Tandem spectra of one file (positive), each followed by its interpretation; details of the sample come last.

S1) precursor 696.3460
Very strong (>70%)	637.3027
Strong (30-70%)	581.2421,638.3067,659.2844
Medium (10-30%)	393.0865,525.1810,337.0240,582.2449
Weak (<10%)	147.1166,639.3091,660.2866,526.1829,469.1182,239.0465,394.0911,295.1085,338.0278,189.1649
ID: Unassigned. Eluted at 15.7 min.

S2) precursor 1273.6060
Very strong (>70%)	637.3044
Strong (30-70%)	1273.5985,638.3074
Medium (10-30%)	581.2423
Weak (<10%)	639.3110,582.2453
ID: No confident match or formula. Eluted at 15.8 min.

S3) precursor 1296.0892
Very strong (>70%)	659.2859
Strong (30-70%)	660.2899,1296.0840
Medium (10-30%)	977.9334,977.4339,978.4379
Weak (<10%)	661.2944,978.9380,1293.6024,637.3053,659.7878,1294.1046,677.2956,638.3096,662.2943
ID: No confident match or formula. Eluted at 15.8 min.

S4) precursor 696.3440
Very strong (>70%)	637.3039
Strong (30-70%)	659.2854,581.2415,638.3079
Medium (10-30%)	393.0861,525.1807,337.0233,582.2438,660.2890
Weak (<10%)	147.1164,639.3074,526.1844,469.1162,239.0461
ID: No annotation. Eluted at 15.8 min.

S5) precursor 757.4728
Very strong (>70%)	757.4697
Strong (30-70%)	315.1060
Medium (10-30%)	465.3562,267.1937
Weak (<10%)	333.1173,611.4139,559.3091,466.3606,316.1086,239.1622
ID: Likely formula C38H70O13 ([M+Na]+, ion C38H70NaO13+). Likely class: Fatty Acyls. Estimated probability 0.99. Eluted at 15.9 min.
Chance of each structure for C38H70O13 [M+Na]+: CCCCCCCCCCCC(CC(=O)OC(CCCCCCCCC)CC(=O)O)OC1OC(C)C(O)C(O)C1OC1OC(C)C(O)C(O)C1O (in silico): 0.21 | something else: 0.79

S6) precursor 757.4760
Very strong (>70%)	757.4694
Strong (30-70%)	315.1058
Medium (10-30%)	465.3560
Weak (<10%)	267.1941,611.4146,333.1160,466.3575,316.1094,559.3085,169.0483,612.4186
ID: Likely formula C38H70O13 ([M+Na]+, ion C38H70NaO13+). Estimated probability 0.99. Eluted at 15.9 min.
Chance of each structure for C38H70O13 [M+Na]+: CCCCCCCCCCCC(CC(=O)OC(CCCCCCCCC)CC(=O)O)OC1OC(C)C(O)C(O)C1OC1OC(C)C(O)C(O)C1O (in silico): 0.21 | something else: 0.79

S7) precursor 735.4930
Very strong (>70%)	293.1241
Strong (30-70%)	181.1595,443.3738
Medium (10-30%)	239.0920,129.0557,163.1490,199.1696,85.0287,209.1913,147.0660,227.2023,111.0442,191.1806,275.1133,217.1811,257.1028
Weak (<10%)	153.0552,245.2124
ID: Main product ions: 443.3738 C26H51O5+, 293.1241 C12H21O8+, 239.0920 C12H15O5+, 181.1595 C12H21O+, 163.1490 C12H19+, 129.0557 C6H9O3+. Likely formula C38H70O13 ([M+H]+, ion C38H71O13+). Likely class: Fatty Acyls. Estimated probability 1.00. Eluted at 15.9 min.
Chance of each structure for C38H70O13 [M+H]+: CCCCCCCCCCCC(CC(=O)OC(CCCCCCCCC)CC(=O)O)OC1OC(C)C(O)C(O)C1OC1OC(C)C(O)C(O)C1O (in silico): 0.12 | CCCCCCCCCCCC(CC(=O)O)OC(=O)CC(CCCCCCCCC)OC1OC(C)C(O)C(O)C1OC1OC(C)C(O)C(O)C1O (in silico): 0.06 | something else: 0.82

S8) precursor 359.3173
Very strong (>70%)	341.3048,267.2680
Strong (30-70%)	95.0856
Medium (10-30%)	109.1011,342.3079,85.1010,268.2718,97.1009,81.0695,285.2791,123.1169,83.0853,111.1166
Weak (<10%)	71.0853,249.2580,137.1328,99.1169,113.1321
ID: The precursor loses H2O (water) to 341.3048. [M+H]+ of C21H42O4. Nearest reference: MG 18:0; the fit is partial. Eluted at 16.2 min.

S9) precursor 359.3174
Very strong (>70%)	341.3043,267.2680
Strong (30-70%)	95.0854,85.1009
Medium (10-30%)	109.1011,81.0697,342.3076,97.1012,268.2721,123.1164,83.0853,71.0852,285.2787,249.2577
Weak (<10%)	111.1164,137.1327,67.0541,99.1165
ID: Fragments: 341.3043 C21H41O3+, 267.2680 C18H35O+, 95.0854 C7H11+, 85.1009 C6H13+. Tentative: MG 18:0 (C21H42O4, [M+H]+). Eluted at 16.2 min.

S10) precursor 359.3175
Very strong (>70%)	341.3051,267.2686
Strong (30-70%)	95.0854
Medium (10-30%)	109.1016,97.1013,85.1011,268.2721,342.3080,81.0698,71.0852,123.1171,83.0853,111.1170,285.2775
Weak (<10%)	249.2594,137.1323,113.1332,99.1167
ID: Neutral losses: H2O (water) to 341.3051. C21H42O4, [M+H]+: MG 18:0 or an isomer (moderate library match). Eluted at 16.5 min.

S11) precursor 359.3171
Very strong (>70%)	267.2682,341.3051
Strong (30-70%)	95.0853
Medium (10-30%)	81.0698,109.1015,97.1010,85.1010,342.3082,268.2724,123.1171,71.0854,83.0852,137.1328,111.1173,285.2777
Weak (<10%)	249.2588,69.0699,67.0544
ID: Losses: H2O (water) to 341.3051. C21H42O4, [M+H]+: MG 18:0 or an isomer (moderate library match). Eluted at 16.5 min.

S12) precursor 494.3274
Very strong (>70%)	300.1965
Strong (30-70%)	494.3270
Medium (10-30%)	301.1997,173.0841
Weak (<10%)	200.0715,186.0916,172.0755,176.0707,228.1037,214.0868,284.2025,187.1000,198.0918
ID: Unknown. Eluted at 16.6 min.

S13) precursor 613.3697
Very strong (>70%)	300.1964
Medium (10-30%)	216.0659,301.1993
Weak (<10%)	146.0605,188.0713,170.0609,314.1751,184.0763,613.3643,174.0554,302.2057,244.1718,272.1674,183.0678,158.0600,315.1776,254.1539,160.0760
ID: No annotation. Eluted at 16.7 min.

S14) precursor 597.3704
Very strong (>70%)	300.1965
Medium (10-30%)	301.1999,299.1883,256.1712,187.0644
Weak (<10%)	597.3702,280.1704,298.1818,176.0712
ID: Unknown. Eluted at 16.8 min.

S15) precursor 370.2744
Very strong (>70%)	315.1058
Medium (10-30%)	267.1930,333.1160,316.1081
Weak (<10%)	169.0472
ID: No annotation. Eluted at 17.3 min.

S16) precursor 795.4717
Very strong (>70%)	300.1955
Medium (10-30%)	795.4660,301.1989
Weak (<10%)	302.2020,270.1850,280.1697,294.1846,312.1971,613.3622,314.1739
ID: Unassigned. Eluted at 17.3 min.

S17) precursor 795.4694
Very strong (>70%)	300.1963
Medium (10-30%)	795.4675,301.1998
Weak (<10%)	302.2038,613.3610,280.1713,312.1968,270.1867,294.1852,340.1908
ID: Unknown. Eluted at 17.3 min.

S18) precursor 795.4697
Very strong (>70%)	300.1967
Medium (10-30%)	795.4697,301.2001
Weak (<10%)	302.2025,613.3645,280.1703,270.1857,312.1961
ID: Unknown. Eluted at 17.4 min.

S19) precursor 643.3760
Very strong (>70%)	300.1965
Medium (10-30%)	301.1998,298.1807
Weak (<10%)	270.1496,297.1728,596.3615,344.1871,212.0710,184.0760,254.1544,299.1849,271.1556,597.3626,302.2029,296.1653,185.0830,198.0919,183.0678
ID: Unassigned. Eluted at 17.5 min.

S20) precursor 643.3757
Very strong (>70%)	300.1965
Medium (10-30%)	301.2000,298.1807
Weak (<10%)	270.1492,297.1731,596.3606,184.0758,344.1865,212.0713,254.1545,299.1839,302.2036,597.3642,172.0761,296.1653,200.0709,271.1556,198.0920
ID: Unassigned. Eluted at 17.5 min.

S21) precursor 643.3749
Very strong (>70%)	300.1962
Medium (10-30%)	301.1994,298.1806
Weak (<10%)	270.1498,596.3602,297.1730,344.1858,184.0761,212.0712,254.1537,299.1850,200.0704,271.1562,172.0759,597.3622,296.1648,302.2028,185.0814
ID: Not annotated. Eluted at 17.5 min.

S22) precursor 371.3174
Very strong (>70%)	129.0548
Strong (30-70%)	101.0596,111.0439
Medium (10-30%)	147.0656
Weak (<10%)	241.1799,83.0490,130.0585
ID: Fragment formulas: 129.0548 C6H9O3+, 101.0596 C5H9O2+. Di(2-ethylhexyl) adipate, C22H42O4, [M+H]+, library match (level 2). SMILES CCCCC(CC)COC(=O)CCCCC(=O)OCC(CC)CCCC. Eluted at 17.7 min.

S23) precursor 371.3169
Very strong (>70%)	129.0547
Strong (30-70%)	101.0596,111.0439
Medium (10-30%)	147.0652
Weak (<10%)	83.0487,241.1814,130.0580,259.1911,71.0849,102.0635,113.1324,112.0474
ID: Peaks explained: 129.0547 C6H9O3+, 101.0596 C5H9O2+. C22H42O4, seen as [M+H]+. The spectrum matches Di(2-ethylhexyl) adipate, CCCCC(CC)COC(=O)CCCCC(=O)OCC(CC)CCCC (MSI level 2). Eluted at 17.8 min.

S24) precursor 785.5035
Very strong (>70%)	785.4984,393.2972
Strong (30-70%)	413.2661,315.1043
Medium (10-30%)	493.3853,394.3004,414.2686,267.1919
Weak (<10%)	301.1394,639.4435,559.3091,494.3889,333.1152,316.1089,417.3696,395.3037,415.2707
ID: Likely formula C40H74O13 ([M+Na]+, ion C40H74NaO13+). Estimated probability 0.99. Eluted at 17.8 min.
Chance of each structure for C40H74O13 [M+Na]+: CCCCCCCCCCCC(CC(=O)O)OC(=O)CC(CCCCCCCCCCC)OC1OC(C)C(O)C(O)C1OC1OC(C)C(O)C(O)C1O: 0.31 | CCCCCCCCCCCC(O)CC(=O)C(C(=O)O)(C(O)CCCCCCCCCCC)C1OC(C)C(O)C(O)C1OC1OC(C)C(O)C(O)C1O: 0.03 | something else: 0.66

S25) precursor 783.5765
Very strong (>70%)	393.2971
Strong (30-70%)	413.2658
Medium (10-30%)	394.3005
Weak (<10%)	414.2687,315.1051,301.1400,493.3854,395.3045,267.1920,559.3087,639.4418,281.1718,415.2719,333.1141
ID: No annotation. Eluted at 17.8 min.

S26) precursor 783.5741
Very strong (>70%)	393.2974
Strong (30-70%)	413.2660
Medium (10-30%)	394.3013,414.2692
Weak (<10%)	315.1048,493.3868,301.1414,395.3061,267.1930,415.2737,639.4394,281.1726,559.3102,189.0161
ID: No annotation. Eluted at 17.8 min.

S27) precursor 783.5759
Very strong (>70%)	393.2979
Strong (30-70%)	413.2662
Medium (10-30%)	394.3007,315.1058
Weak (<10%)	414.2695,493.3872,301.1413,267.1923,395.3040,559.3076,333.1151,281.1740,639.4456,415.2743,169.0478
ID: No confident match or formula. Eluted at 17.9 min.

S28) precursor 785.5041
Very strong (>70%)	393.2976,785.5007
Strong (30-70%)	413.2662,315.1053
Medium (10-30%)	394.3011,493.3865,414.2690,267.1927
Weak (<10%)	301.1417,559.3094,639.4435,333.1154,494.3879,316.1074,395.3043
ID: Fragments: 333.1154 C12H22NaO9+, 267.1927 C14H28NaO3+. Likely formula C40H74O13 ([M+Na]+, ion C40H74NaO13+). Estimated probability 0.99. Eluted at 17.9 min.
Chance of each structure for C40H74O13 [M+Na]+: CCCCCCCCCCCC(CC(=O)O)OC(=O)CC(CCCCCCCCCCC)OC1OC(C)C(O)C(O)C1OC1OC(C)C(O)C(O)C1O: 0.31 | CCCCCCCCCCCC(O)CC(=O)C(C(=O)O)(C(O)CCCCCCCCCCC)C1OC(C)C(O)C(O)C1OC1OC(C)C(O)C(O)C1O: 0.03 | something else: 0.66

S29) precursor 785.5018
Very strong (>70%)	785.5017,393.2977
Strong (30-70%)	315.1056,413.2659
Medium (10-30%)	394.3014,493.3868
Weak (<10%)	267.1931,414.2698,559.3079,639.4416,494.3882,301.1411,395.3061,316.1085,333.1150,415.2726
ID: Main product ions: 639.4416 C34H64NaO9+, 267.1931 C14H28NaO3+. Likely formula C40H74O13 ([M+Na]+, ion C40H74NaO13+). Likely class: Fatty Acyls. Estimated probability 0.99. Eluted at 17.9 min.
Chance of each structure for C40H74O13 [M+Na]+: CCCCCCCCCCCC(CC(=O)O)OC(=O)CC(CCCCCCCCCCC)OC1OC(C)C(O)C(O)C1OC1OC(C)C(O)C(O)C1O: 0.31 | CCCCCCCCCCCC(O)CC(=O)C(C(=O)O)(C(O)CCCCCCCCCCC)C1OC(C)C(O)C(O)C1OC1OC(C)C(O)C(O)C1O: 0.03 | something else: 0.66

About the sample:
Organism: Burkholderia thailandensis
Instrument: impact II
Material: bacterial culture extract
Extract: ethyl acetate (100%)
Accession: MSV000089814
